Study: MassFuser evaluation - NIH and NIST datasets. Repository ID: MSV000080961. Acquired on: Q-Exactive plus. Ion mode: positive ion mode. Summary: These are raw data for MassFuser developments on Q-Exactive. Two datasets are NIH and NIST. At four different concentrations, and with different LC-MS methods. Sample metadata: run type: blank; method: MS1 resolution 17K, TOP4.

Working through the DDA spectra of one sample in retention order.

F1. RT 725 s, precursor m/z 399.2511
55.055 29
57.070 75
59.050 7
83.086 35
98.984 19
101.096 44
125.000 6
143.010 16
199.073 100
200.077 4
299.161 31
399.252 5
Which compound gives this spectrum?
Composition C18H40O7P+; not identified further. Class: Organic phosphoric acids and derivatives. (p = 1.00).
Fragment ions: m/z 55.055 C4H7+; m/z 57.070 C4H9+; m/z 59.050 C3H7O+; m/z 83.086 C6H11+; m/z 98.984 H4O4P+; m/z 101.096 C6H13O+; m/z 125.000 C2H6O4P+; m/z 143.010 C2H8O5P+; m/z 199.073 C6H16O5P+; m/z 299.161 C12H28O6P+ (C6H12O lost); m/z 399.252 C18H40O7P+ precursor

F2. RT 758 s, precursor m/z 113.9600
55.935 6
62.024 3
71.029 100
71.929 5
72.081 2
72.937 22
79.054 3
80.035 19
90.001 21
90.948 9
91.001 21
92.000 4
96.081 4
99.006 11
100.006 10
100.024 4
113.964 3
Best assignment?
No confident match or formula.

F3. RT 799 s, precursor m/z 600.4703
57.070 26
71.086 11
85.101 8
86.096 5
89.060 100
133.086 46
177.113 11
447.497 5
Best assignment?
Composition C30H66NO10+; not identified further. Class: Organooxygen compounds. (p = 1.00).
Fragment ions: m/z 57.070 C4H9+; m/z 71.086 C5H11+; m/z 85.101 C6H13+; m/z 89.060 C4H9O2+; m/z 133.086 C6H13O3+; m/z 177.113 C8H17O4+

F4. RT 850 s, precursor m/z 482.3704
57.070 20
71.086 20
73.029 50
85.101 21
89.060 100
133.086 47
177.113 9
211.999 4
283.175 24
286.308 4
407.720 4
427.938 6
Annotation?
C24H52NO8+; most likely C24H48O8 as [M+NH4]+. No structure assigned. Class: Carboxylic acids and derivatives. (p = 0.95).
Fragment ions: m/z 57.070 C4H9+; m/z 71.086 C5H11+; m/z 73.029 C3H5O2+; m/z 85.101 C6H13+; m/z 89.060 C4H9O2+; m/z 133.086 C6H13O3+; m/z 177.113 C8H17O4+; m/z 283.175 C12H27O7+ (C12H25NO lost); m/z 286.308 C18H40NO+ (C6H12O7 lost)
Chance of each structure for C24H48O8 [M+NH4]+: CCCCCCCCCCCOCCOCCOCCOCCOCCOCCOC=O (in silico) (6%); CCCCCCCCCCCC(=O)OCCOCCOCCOCCOCCOCCO (4%); something else (90%)

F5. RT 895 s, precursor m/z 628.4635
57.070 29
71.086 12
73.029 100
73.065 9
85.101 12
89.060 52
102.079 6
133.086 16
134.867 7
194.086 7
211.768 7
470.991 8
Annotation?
C31H66NO11+; most likely C31H62O11 as [M+NH4]+. No structure assigned. (p = 0.97).
Fragment ions: m/z 57.070 C4H9+; m/z 71.086 C5H11+; m/z 73.029 C3H5O2+; m/z 73.065 C4H9O+; m/z 85.101 C6H13+; m/z 89.060 C4H9O2+; m/z 133.086 C6H13O3+

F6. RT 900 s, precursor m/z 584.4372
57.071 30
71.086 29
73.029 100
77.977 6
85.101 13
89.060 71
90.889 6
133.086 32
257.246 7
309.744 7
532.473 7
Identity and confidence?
C29H62NO10+; most likely C29H58O10 as [M+NH4]+. No structure assigned. (p = 0.97).
Fragment ions: m/z 57.071 C4H9+; m/z 71.086 C5H11+; m/z 73.029 C3H5O2+; m/z 85.101 C6H13+; m/z 89.060 C4H9O2+; m/z 133.086 C6H13O3+; m/z 257.246 C16H33O2+
Chance of each structure for C29H58O10 [M+NH4]+: CCCCCCCCCCCC1OCC(COCCOCCOCCOCCOCCOCCOCCO)O1 (7%); CCCCCCCCCCCCOCCOCCOCCOCCOCCOCCOCCOCCOC=O (in silico) (6%); CCCCCCCCCCOCCOCCOCCOCCOCCOCCOCCOCCC(=O)OCC (4%); something else (83%)

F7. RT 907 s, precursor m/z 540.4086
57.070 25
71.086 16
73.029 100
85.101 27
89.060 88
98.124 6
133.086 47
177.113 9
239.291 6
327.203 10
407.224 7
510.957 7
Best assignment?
C27H58NO9+; most likely C27H54O9 as [M+NH4]+. No structure assigned. Class: Carboxylic acids and derivatives. (p = 0.98).
Fragment ions: m/z 57.070 C4H9+; m/z 71.086 C5H11+; m/z 73.029 C3H5O2+; m/z 85.101 C6H13+; m/z 89.060 C4H9O2+; m/z 133.086 C6H13O3+; m/z 177.113 C8H17O4+; m/z 327.203 C14H31O8+
Chance of each structure for C27H54O9 [M+NH4]+: CCCCCCCCCCCCOCCOCCOCCOCCOCCOCCOCCOC=O (in silico) (18%); something else (82%)

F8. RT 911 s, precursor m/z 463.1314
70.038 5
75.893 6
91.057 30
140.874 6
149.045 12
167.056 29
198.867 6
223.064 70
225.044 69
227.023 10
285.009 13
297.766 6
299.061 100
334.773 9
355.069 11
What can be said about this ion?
Composition C23H22F3N2O3S+; not identified further. (p = 0.92).
Fragment ions: m/z 91.057 C4H11S+; m/z 299.061 C16H9F2N2O2+ (C7H13FOS lost)

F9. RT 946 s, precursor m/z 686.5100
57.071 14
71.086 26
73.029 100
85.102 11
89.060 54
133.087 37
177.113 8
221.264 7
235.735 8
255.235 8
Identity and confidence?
C34H72NO12+; most likely C34H68O12 as [M+NH4]+. No structure assigned. Class: Carboxylic acids and derivatives. (p = 0.97).
Fragment ions: m/z 57.071 C4H9+; m/z 71.086 C5H11+; m/z 73.029 C3H5O2+; m/z 85.102 C6H13+; m/z 89.060 C4H9O2+; m/z 133.087 C6H13O3+; m/z 177.113 C8H17O4+
Chance of each structure for C34H68O12 [M+NH4]+: CCCCCCCCCCCCCOCCOCCOCCOCCOCCOCCOCCOCCOCCOCCC(=O)O (17%); CCCCCCCCCCCCCOCCOCCOCCOCCOCCOCCOCCOCCOCCOCCOC=O (in silico) (12%); something else (71%)

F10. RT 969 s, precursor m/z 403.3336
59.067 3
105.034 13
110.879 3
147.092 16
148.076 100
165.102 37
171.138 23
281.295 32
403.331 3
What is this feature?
C25H43N2O2+; most likely C25H42N2O2 as [M+H]+. No structure assigned. Class: Benzene and substituted derivatives. (p = 0.98).
Fragment ions: m/z 105.034 C7H5O+; m/z 147.092 C9H11N2+; m/z 148.076 C9H10NO+; m/z 165.102 C9H13N2O+; m/z 171.138 C10H19O2+; m/z 281.295 C18H37N2+ (C7H6O2 lost); m/z 403.331 C25H43N2O2+ precursor

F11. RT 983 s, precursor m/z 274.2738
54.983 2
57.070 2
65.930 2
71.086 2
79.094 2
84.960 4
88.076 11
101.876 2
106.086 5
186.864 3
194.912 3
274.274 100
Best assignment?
Composition C16H36NO2+; not identified further. (p = 0.99).
Fragment ions: m/z 57.070 C4H9+; m/z 71.086 C5H11+; m/z 88.076 C4H10NO+ (C12H26O lost); m/z 106.086 C4H12NO2+ (C12H24 lost); m/z 274.274 C16H36NO2+ precursor
Chance of each structure: Palmitic acid, CCCCCCCCCCCCCCCC(=O)O as [M+NH4]+ (30%); Lauryldiethanolamine, CCCCCCCCCCCCN(CCO)CCO as [M+H]+ (28%); something else (42%)

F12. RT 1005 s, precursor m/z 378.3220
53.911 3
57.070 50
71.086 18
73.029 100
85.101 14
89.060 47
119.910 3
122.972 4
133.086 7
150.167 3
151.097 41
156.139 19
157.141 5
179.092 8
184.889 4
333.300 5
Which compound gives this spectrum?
C20H44NO5+; most likely C20H40O5 as [M+NH4]+. No structure assigned. (p = 0.96).
Fragment ions: m/z 57.070 C4H9+; m/z 71.086 C5H11+; m/z 73.029 C3H5O2+; m/z 85.101 C6H13+; m/z 151.097 C6H15O4+; m/z 156.139 C9H18NO+; m/z 179.092 C7H15O5+ (C13H29N lost); m/z 333.300 C19H41O4+ (CH3NO lost)
Chance of each structure for C20H40O5 [M+NH4]+: CCCCCCCCCCCCCOCCOCCOCCOC=O (in silico) (17%); something else (83%)
